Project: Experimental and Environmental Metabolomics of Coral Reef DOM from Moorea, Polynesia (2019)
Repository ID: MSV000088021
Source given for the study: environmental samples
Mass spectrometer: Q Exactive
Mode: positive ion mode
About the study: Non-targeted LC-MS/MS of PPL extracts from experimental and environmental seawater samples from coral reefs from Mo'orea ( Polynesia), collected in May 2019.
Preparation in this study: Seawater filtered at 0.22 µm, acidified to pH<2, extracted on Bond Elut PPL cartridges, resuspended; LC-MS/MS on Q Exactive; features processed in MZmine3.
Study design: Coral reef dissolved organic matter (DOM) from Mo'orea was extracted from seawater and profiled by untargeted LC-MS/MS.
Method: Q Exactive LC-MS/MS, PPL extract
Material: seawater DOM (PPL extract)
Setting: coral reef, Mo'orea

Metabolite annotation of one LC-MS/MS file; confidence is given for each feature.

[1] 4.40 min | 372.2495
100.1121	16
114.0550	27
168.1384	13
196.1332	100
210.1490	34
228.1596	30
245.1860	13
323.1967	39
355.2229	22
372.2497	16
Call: C18H34N3O5+; most likely C18H33N3O5 as [M+H]+. No structure assigned. Confidence 0.91.
Fragment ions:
  372.2497 = C18H34N3O5+ (precursor)
  355.2229 = C18H31N2O5+
  323.1967 = C17H27N2O4+
  245.1860 = C12H25N2O3+
  228.1596 = C12H22NO3+
  210.1490 = C12H20NO2+
  196.1332 = C11H18NO2+
  168.1384 = C10H18NO+
  114.0550 = C5H8NO2+
  100.1121 = C6H14N+

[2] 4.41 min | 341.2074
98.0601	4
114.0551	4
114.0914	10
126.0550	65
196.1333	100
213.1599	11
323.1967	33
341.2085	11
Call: Ion formula C17H29N2O5+; adduct and structure open. Confidence 1.00.
Fragment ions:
  341.2085 = C17H29N2O5+ (precursor)
  323.1967 = C17H27N2O4+
  213.1599 = C11H21N2O2+
  196.1333 = C11H18NO2+
  126.0550 = C6H8NO2+
  114.0914 = C6H12NO+
  114.0551 = C5H8NO2+
  98.0601 = C5H8NO+

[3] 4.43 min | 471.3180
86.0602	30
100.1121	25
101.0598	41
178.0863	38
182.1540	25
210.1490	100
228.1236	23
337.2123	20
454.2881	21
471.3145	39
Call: C23H43N4O6+; most likely C23H42N4O6 as [M+H]+. No structure assigned. Confidence 0.94.
Fragment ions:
  471.3145 = C23H43N4O6+ (precursor)
  337.2123 = C18H29N2O4+
  228.1236 = C11H18NO4+
  210.1490 = C12H20NO2+
  182.1540 = C11H20NO+
  178.0863 = C10H12NO2+
  101.0598 = C5H9O2+
  100.1121 = C6H14N+
  86.0602 = C4H8NO+

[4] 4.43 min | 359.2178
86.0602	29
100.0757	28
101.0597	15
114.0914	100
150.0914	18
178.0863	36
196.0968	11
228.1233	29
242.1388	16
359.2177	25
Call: C17H31N2O6+; most likely C17H30N2O6 as [M+H]+. No structure assigned. Class: Carboxylic acids and derivatives. Confidence 0.96.
Fragment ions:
  359.2177 = C17H31N2O6+ (precursor)
  242.1388 = C12H20NO4+
  228.1233 = C11H18NO4+
  196.0968 = C10H14NO3+
  178.0863 = C10H12NO2+
  150.0914 = C9H12NO+
  114.0914 = C6H12NO+
  101.0597 = C5H9O2+
  100.0757 = C5H10NO+
  86.0602 = C4H8NO+

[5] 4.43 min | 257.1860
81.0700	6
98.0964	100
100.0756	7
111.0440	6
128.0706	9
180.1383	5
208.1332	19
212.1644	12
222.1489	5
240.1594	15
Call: C13H25N2O3+; most likely C13H24N2O3 as [M+H]+. No structure assigned. Confidence 0.89.
Fragment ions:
  240.1594 = C13H22NO3+
  222.1489 = C13H20NO2+
  212.1644 = C12H22NO2+
  208.1332 = C12H18NO2+
  180.1383 = C11H18NO+
  111.0440 = C6H7O2+
  100.0756 = C5H10NO+
  98.0964 = C6H12N+
  81.0700 = C6H9+

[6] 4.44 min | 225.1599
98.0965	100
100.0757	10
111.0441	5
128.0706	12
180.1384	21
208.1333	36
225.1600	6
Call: Ion formula C12H21N2O2+; adduct and structure open. Confidence 0.99.
Fragment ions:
  225.1600 = C12H21N2O2+ (precursor)
  208.1333 = C12H18NO2+
  180.1384 = C11H18NO+
  111.0441 = C6H7O2+
  100.0757 = C5H10NO+
  98.0965 = C6H12N+

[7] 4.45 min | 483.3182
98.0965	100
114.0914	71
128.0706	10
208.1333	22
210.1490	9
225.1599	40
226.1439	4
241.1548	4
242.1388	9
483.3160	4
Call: Ion formula C24H43N4O6+; adduct and structure open. Confidence 0.96.
Fragment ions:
  483.3160 = C24H43N4O6+ (precursor)
  242.1388 = C12H20NO4+
  241.1548 = C12H21N2O3+
  226.1439 = C12H20NO3+
  225.1599 = C12H21N2O2+
  210.1490 = C12H20NO2+
  208.1333 = C12H18NO2+
  114.0914 = C6H12NO+
  98.0965 = C6H12N+

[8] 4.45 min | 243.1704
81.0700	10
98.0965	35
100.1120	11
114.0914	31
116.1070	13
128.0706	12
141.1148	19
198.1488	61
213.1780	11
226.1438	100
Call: Ion formula C12H23N2O3+; adduct and structure open. Confidence 1.00.
Fragment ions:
  226.1438 = C12H20NO3+
  198.1488 = C11H20NO2+
  116.1070 = C6H14NO+
  114.0914 = C6H12NO+
  100.1120 = C6H14N+
  98.0965 = C6H12N+
  81.0700 = C6H9+
Candidates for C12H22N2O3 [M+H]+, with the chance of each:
  0.11 NC(=O)CCCCC(=O)NCCCCCC=O (in silico)
  0.89 something else
